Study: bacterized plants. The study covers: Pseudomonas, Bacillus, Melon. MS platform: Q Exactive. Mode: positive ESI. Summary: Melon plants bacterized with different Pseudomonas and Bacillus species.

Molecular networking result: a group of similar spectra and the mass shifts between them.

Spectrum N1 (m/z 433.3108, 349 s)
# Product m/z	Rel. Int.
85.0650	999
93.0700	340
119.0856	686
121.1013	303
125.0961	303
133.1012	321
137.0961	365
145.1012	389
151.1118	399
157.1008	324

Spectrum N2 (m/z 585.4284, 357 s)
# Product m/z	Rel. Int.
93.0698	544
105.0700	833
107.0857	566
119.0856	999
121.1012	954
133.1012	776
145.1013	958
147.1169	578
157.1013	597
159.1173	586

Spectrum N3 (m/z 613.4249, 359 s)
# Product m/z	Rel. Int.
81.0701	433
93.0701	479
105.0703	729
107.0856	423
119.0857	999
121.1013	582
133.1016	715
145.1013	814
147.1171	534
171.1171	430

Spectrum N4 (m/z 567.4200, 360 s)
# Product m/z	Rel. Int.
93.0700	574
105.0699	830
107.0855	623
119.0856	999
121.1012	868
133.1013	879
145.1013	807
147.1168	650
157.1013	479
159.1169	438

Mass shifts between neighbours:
N2 to N3: +27.9965, +CO
N4 to N2: +18.0084, +H2O
N1 to N4: +134.1092, +C10H14

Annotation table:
N2: Tentative: Antheraxanthin (C40H56O3, [M+H]+), CC(C=CC=C(C)C=CC1=C(C)CC(O)CC1(C)C)=CC=CC=C(C)C=CC=C(C)C=CC12OC1(C)CC(O)CC2(C)C, or a close isomer. Compound class: Lipids and lipid-like molecules > Prenol lipids.
N3: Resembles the [M+H]+ spectrum of Antheraxanthin (CC(C=CC=C(C)C=CC1=C(C)CC(O)CC1(C)C)=CC=CC=C(C)C=CC=C(C)C=CC12OC1(C)CC(O)CC2(C)C, m/z 585.4302); the precursor differs by +CO. Likely C41H56O4, observed as [M+H]+. The scaffold is a hypothesis.
N4: Main product ions: 133.1013 C10H13+, 119.0856 C9H11+. Composition C40H55O2+; not identified further. Class: Prenol lipids.
N1: Ion formula probably C30H41O2+.
